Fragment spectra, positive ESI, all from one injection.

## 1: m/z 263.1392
strong (>30%): 263.1396 [precursor]
medium (5-30%): 152.0710 [C8H10NO2+] 159.0919 [C10H11N2+] 203.0822 [C11H11N2O2+] 231.1131 [C13H15N2O2+] 245.0918 245.1317 246.1120 [C14H16NO3+]
weak (<5%): 83.0494 [C5H7O+] 95.0492 [C6H7O+] 97.0648 [C6H9O+] 109.0649 [C7H9O+] 110.0603 [C6H8NO+] 119.0857 [C9H11+] 126.0551 [C6H8NO2+] 149.0965 [C10H13O+] 157.1017 [C12H13+] 160.0761 [C10H10NO+] 186.0555 [C11H8NO2+] 200.1058 202.1233 [C13H16NO+] 203.1057 204.1025 [C12H14NO2+] 217.0868 [C13H13O3+] 217.1231 218.1182 [C13H16NO2+] 219.1500 [C13H19N2O+] 231.0761
-> Tentative composition C14H19N2O3+. Retention time: 244 s.

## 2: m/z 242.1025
strong (>30%): 210.0763 [C10H12NO4+]
medium (5-30%): 124.0760 [C7H10NO+] 136.0757 [C8H10NO+] 150.0551 [C8H8NO2+] 160.1082 164.0703 [C9H10NO2+] 168.0655 [C8H10NO3+] 178.0497 [C9H8NO3+] 182.0811 [C9H12NO3+] 192.0656 [C10H10NO3+] 196.0967 [C10H14NO3+] 224.0917 [C11H14NO4+] 224.1268 242.1014 [precursor]
weak (<5%): 180.1020 [C10H14NO2+] 207.1017 225.1127
-> Ion C11H16NO5+, likely [M+H]+ of C11H15NO5; structure open. Retention time: 225 s.

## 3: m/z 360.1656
strong (>30%): 219.1019 [C13H15O3+] 247.0969 [C14H15O4+] 261.1124 [C15H17O4+] 265.1074 [C14H17O5+] 279.1227 [C15H19O5+] 297.1328 [C15H21O6+] 307.1177 [C16H19O6+] 325.0918 325.1285 [C16H21O7+] 343.1385 [C16H23O8+]
medium (5-30%): 173.0963 [C12H13O+] 177.0912 [C11H13O2+] 191.1066 [C12H15O2+] 205.0863 215.1068 [C14H15O2+] 229.0863 [C14H13O3+] 233.0807 [C13H13O4+] 233.1171 [C14H17O3+] 237.1125 [C13H17O4+] 243.1024 [C15H15O3+] 251.0914 [C13H15O5+] 279.0867 [C14H15O6+] 289.1074 [C16H17O5+] 293.1022 [C15H17O6+] 297.0970 [C14H17O7+] 307.1541 311.1127 [C15H19O7+] 343.1019
-> Ion C16H26NO8+, likely [M+NH4]+ of C16H22O8; structure open. Retention time: 236 s.

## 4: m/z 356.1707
strong (>30%): 139.0391 [C7H7O3+] 169.0497 [C8H9O4+] 275.1274 [C16H19O4+] 303.1230 [C17H19O5+] 321.0970 321.1338 [C17H21O6+] 338.1238 339.1081 339.1461
medium (5-30%): 111.0442 [C6H7O2+] 137.0597 [C8H9O2+] 165.0547 [C9H9O3+] 201.0910 203.1071 [C13H15O2+] 215.1069 [C14H15O2+] 229.0871 [C14H13O3+] 229.1225 [C15H17O2+] 257.1177 [C16H17O3+] 261.1120 [C15H17O4+] 275.0911 [C15H15O5+] 278.1029 [C14H16NO5+] 285.1123 [C17H17O4+] 293.1024 [C15H17O6+] 293.1393 [C16H21O5+] 303.0867 303.1593 306.0980 321.1704
-> Ion C17H26NO7+, likely [M+NH4]+ of C17H22O7; structure open. Retention time: 236 s.

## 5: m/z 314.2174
strong (>30%): 89.0598 [C4H9O2+] 103.0754 [C5H11O2+] 133.0860 [C6H13O3+] 147.1017 [C7H15O3+] 297.1911 [C13H29O7+]
medium (5-30%): 177.1124 233.0814 233.1173 236.0916 250.1070 251.0904 254.1030 261.1128 264.0876 268.1182 279.0873 279.1238 282.0980 296.1143 297.0981 297.1354
weak (<5%): 124.0757 173.0964 191.0707 191.1071 208.0971 215.1062 251.1289
-> Ion C13H32NO7+, likely [M+NH4]+ of C13H28O7; structure open. Retention time: 215 s.
Candidates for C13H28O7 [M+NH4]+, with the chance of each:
- hexaethylene glycol monomethyl ether, COCCOCCOCCOCCOCCOCCO 46%
- none of these 54%

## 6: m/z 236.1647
strong (>30%): 236.1646 [precursor]
medium (5-30%): 218.1541 [C14H20NO+]
weak (<5%): 96.0808 [C6H10N+] 105.0700 [C8H9+] 114.0914 [C6H12NO+] 152.1072 [C9H14NO+] 190.1227 [C12H16NO+] 194.1540 [C12H20NO+] 208.1697 [C13H22NO+] 218.1183
-> Composition C14H22NO2+; not identified further. Retention time: 215 s.

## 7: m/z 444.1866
strong (>30%): 111.0440 [C6H7O2+] 285.1125 [C17H17O4+] 287.1593 299.1284 [C18H19O4+] 317.1024 [C17H17O6+] 327.1232 [C19H19O5+] 331.1179 [C18H19O6+] 345.0968 [C18H17O7+] 345.1335 [C19H21O6+] 363.1071 [C18H19O8+] 363.1451 [C19H23O7+] 373.1287 [C20H21O7+] 381.1141 391.1009 391.1392 [C20H23O8+] 409.1108 409.1509 [C20H25O9+] 427.1223
medium (5-30%): 257.1178 271.0964 289.1074 303.1233 [C17H19O5+] 313.1070 [C18H17O5+] 317.1389 [C18H21O5+] 335.1132 [C17H19O7+] 349.0899 349.1308 427.1743
-> Ion C20H30NO10+, likely [M+NH4]+ of C20H26O10; structure open. Retention time: 226 s.

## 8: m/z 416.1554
strong (>30%): 103.0391 [C4H7O3+] 289.1076 [C16H17O5+] 317.1020 [C17H17O6+] 317.1391 318.2793 335.1127 [C17H19O7+] 345.1339 353.1230 [C17H21O8+] 363.1070 [C18H19O8+] 363.1451 381.1184 [C18H21O9+] 381.1561 399.1257
medium (5-30%): 201.0916 [C13H13O2+] 229.0860 229.1224 [C15H17O2+] 231.1019 [C14H15O3+] 243.1024 [C15H15O3+] 245.1170 [C15H17O3+] 257.1172 [C16H17O3+] 261.1125 [C15H17O4+] 275.0918 [C15H15O5+] 299.1278 303.0866 [C16H15O6+] 307.1182 [C16H19O6+] 321.0975 [C16H17O7+] 335.1498 345.0966 [C18H17O7+]
-> Ion C18H26NO10+, likely [M+NH4]+ of C18H22O10; structure open. Retention time: 221 s.

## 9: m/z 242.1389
strong (>30%): 224.1284 [C12H18NO3+] 242.1388 [precursor]
medium (5-30%): 95.0856 [C7H11+] 122.0966 [C8H12N+] 136.1122 [C9H14N+] 138.0915 [C8H12NO+] 150.0915 [C9H12NO+] 164.1072 [C10H14NO+] 166.0865 [C9H12NO2+] 168.1021 [C9H14NO2+] 182.0808 [C9H12NO3+] 182.1174 [C10H16NO2+] 192.1020 [C11H14NO2+] 210.0776 210.1127 [C11H16NO3+]
weak (<5%): 207.1024 [C12H15O3+] 225.1121 [C12H17O4+]
-> Ion C12H20NO4+, likely [M+H]+ of C12H19NO4; structure open. Retention time: 243 s.

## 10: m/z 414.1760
strong (>30%): 273.1124 [C16H17O4+] 287.1277 [C17H19O4+] 315.1230 [C18H19O5+] 333.1337 [C18H21O6+] 351.1449 [C18H23O7+] 361.1287 [C19H21O7+] 379.1010 379.1394 [C19H23O8+] 397.1510
medium (5-30%): 227.1071 [C15H15O2+] 231.1015 [C14H15O3+] 241.1227 [C16H17O2+] 255.1016 [C16H15O3+] 259.0961 269.1173 [C17H17O3+] 287.0920 [C16H15O5+] 297.1125 [C18H17O4+] 301.1072 [C17H17O5+] 305.1390 [C17H21O5+] 319.1187 [C17H19O6+] 333.0967 [C17H17O7+] 343.1177 [C19H19O6+] 343.1552 351.1072 [C17H19O8+] 361.1658 396.1744 397.1112 414.1744 [precursor]
-> Ion C19H28NO9+, likely [M+NH4]+ of C19H24O9; structure open. Retention time: 240 s.

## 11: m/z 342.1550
strong (>30%): 87.0442 [C4H7O2+] 103.0391 [C4H7O3+] 247.0963 [C14H15O4+] 261.1125 [C15H17O4+] 279.1235 [C15H19O5+] 289.1076 [C16H17O5+] 307.1183 [C16H19O6+] 324.1490 325.1302
medium (5-30%): 173.0966 [C12H13O+] 177.0912 [C11H13O2+] 201.0914 [C13H13O2+] 205.0859 [C12H13O3+] 215.1074 [C14H15O2+] 217.1226 [C14H17O2+] 219.1007 229.0867 [C14H13O3+] 233.1174 [C14H17O3+] 243.1024 [C15H15O3+] 265.1119 281.1025 [C14H17O6+] 282.1451 289.1435 293.1028 [C15H17O6+] 297.1432 307.0818 307.1544 310.1298 [C15H20NO6+]
-> Ion C16H24NO7+, likely [M+NH4]+ of C16H20O7; structure open. Retention time: 238 s.

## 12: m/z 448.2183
strong (>30%): 97.0649 [C6H9O+] 127.0755 [C7H11O2+] 137.0600 [C8H9O2+] 155.0704 [C8H11O3+] 205.0861 [C12H13O3+]
medium (5-30%): 81.0702 [C6H9+] 95.0493 [C6H7O+] 107.0492 [C7H7O+] 109.0650 [C7H9O+] 111.0440 [C6H7O2+] 149.0602 [C9H9O2+] 151.0760 [C9H11O2+] 177.0913 [C11H13O2+] 187.0755 [C12H11O2+] 223.0962 [C12H15O4+] 331.1168 331.1549 [C19H23O5+] 335.1123 [C17H19O7+] 347.1503 [C19H23O6+] 349.1288 [C18H21O7+] 359.1495 [C20H23O6+] 367.0998 367.1416 377.1244 377.1629 395.1352 413.1449 430.1516
-> Ion C20H34NO10+, likely [M+NH4]+ of C20H30O10; structure open. Retention time: 221 s.

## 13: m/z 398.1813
strong (>30%): 299.1281 [C18H19O4+] 317.1023 [C17H17O6+] 317.1396 [C18H21O5+] 335.1138 [C17H19O7+] 345.1340 [C19H21O6+] 363.1076 363.1453 [C19H23O7+] 381.1189 381.1569 398.1798 [precursor]
medium (5-30%): 125.0600 [C7H9O2+] 139.0393 [C7H7O3+] 169.0502 [C8H9O4+] 175.0603 [C7H11O5+] 229.1227 [C15H17O2+] 243.1025 257.1183 [C16H17O3+] 271.1005 271.1331 [C17H19O3+] 273.1128 [C16H17O4+] 285.1128 [C17H17O4+] 299.0921 [C17H15O5+] 327.1229 [C19H19O5+] 335.1513 345.0966 362.1232 380.1354 380.1775
-> Ion C19H28NO8+, likely [M+NH4]+ of C19H24O8; structure open. Retention time: 232 s.

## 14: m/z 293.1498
strong (>30%): 293.1501 [precursor]
medium (5-30%): 124.0759 [C7H10NO+] 176.1072 [C11H14NO+] 202.1229 [C13H16NO+] 204.1387 [C13H18NO+] 220.0981 220.1336 [C13H18NO2+] 233.1300 247.1443 [C14H19N2O2+] 248.1285 [C14H18NO3+] 261.1241 [C14H17N2O3+] 275.1042 275.1389 [C15H19N2O3+] 276.1232 [C15H18NO4+]
weak (<5%): 85.0651 [C5H9O+] 121.0647 [C8H9O+] 122.0603 [C7H8NO+] 134.0600 [C8H8NO+] 138.0914 [C8H12NO+] 152.0706 [C8H10NO2+] 175.1118 [C12H15O+] 177.1275 [C12H17O+] 187.1116 [C13H15O+] 203.1070 [C13H15O2+] 230.1182 [C14H16NO2+] 232.1344 [C14H18NO2+] 249.1609 [C14H21N2O2+] 258.1120 [C15H16NO3+]
-> Ion C15H21N2O4+, likely [M+H]+ of C15H20N2O4; structure open. Retention time: 222 s.
Candidates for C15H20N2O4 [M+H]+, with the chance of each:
- Epiderstatin, CC1CC(C)C(O)=NC1=CC(=O)CC1CC(=O)N=C(O)C1 10%
- Bripiodionen, CC(C)C1OC(=C2C(=O)C(CC(N)=O)N=C2O)C=CC1C 6%
- none of these 84%

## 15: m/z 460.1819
strong (>30%): 99.0442 [C5H7O2+] 269.1178 [C17H17O3+] 301.1079 [C17H17O5+] 315.1229 [C18H19O5+] 329.1021 [C18H17O6+] 333.1340 [C18H21O6+] 343.1177 [C19H19O6+] 347.1129 [C18H19O7+] 361.1285 [C19H21O7+] 365.1236 [C18H21O8+] 379.1403 [C19H23O8+] 389.1215 397.1536 407.1334 [C20H23O9+] 425.1468 460.1869 [precursor]
medium (5-30%): 217.0863 [C13H13O3+] 231.1025 [C14H15O3+] 245.1168 [C15H17O3+] 259.0967 273.1126 319.1184 [C17H19O6+] 329.1396 [C19H21O5+] 333.0967 [C17H17O7+] 379.0965 389.1674 [C17H27NO9+•] 393.1180 [C19H21O9+] 443.1524
-> Composition C20H30NO11+; not identified further. Retention time: 244 s.

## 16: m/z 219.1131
strong (>30%): 159.0919 [C10H11N2+] 160.0759 [C10H10NO+] 177.1024 [C10H13N2O+]
medium (5-30%): 201.1025 [C12H13N2O+] 219.1136 [precursor]
weak (<5%): 132.0809 [C9H10N+]
-> Ion C12H15N2O2+, likely [M+H]+ of C12H14N2O2; structure open. Retention time: 231 s.
Candidates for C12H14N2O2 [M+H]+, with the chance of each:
- N-Acetylserotonin, CC(=O)NCCc1c[nH]c2ccc(O)cc12 11%
- 3a-acetoxyl-1,2,3,3a,8,8a-hexahydropyrrolo-[2,3-b]indol, CC(=O)OC12CCNC1Nc1ccccc12 3%
- none of these 86%

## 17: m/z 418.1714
strong (>30%): 259.0971 [C15H15O4+] 273.1124 [C16H17O4+] 277.1074 [C15H17O5+] 291.1230 [C16H19O5+] 301.1070 [C17H17O5+] 305.1025 [C16H17O6+] 319.1178 [C17H19O6+] 323.1126 [C16H19O7+] 337.1285 [C17H21O7+] 347.1128 [C18H19O7+] 351.1072 [C17H19O8+] 355.1392 [C17H23O8+] 365.1231 [C18H21O8+] 383.1346 [C18H23O9+]
medium (5-30%): 163.0757 [C10H11O2+] 217.0863 [C13H13O3+] 231.1009 245.1175 [C15H17O3+] 249.1126 [C14H17O4+] 287.0912 [C16H15O5+] 309.1339 [C16H21O6+] 333.0971 [C17H17O7+] 337.0911 347.1504 365.1614 383.0956 401.1451 [C18H25O10+] 418.1715 [precursor]
-> Ion C18H28NO10+, likely [M+NH4]+ of C18H24O10; structure open. Retention time: 227 s.

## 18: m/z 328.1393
strong (>30%): 140.1071 [C8H14NO+]
medium (5-30%): 153.0185 [C7H5O4+] 171.0290 [C7H7O5+] 219.1022 [C13H15O3+] 233.0808 [C13H13O4+] 247.0968 [C14H15O4+] 247.1334 250.1081 [C13H16NO4+] 264.1240 [C14H18NO4+] 265.1075 [C14H17O5+] 275.0921 [C15H15O5+] 275.1281 292.1189 [C15H18NO5+] 293.1025 [C15H17O6+] 293.1387 296.1131 [C14H18NO6+] 310.1288 [C15H20NO6+] 311.1130 [C15H19O7+] 311.1501 328.1406 [precursor]
weak (<5%): 123.0804 [C8H11O+] 189.0911 [C12H13O2+] 205.0864 [C12H13O3+] 229.0865 [C14H13O3+] 229.1222
-> Composition C15H22NO7+; not identified further. Retention time: 247 s.

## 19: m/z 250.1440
strong (>30%): 250.1441 [precursor]
medium (5-30%): 101.0599 [C5H9O2+] 150.0916 [C9H12NO+] 204.1021 [C12H14NO2+] 222.1128 [C12H16NO3+] 232.1335 [C14H18NO2+]
weak (<5%): 84.0447 [C4H6NO+] 93.0701 [C7H9+] 96.0808 [C6H10N+] 121.0649 [C8H9O+] 124.0758 [C7H10NO+] 155.0705 [C8H11O3+] 162.0912 [C10H12NO+] 164.0708 [C9H10NO2+] 167.0699 [C9H11O3+] 176.1073 [C11H14NO+] 178.1228 [C11H16NO+] 183.0657 184.0970 [C9H14NO3+] 188.1068 [C12H14NO+] 190.0863 [C11H12NO2+] 190.1215 204.1383 [C13H18NO+] 206.1173 [C12H16NO2+] 215.0916 218.0808 218.1177 [C13H16NO2+] 232.0974
-> Composition C14H20NO3+; not identified further. Retention time: 224 s.

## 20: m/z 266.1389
strong (>30%): 248.1284 [C14H18NO3+] 266.1393 [precursor]
medium (5-30%): 206.1173 [C12H16NO2+] 221.0799 234.1124 [C13H16NO3+] 248.0918
weak (<5%): 217.0712 234.0758
-> Composition C14H20NO4+; not identified further. Retention time: 216 s.

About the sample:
Source given for the study: Ocean Environmental Samples
Acquired on: Q Exactive
Study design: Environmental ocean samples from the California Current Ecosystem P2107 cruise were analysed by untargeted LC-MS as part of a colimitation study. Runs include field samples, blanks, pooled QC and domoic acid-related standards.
Method: Q Exactive
Title: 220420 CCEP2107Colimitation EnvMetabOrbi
Keywords: Ocean
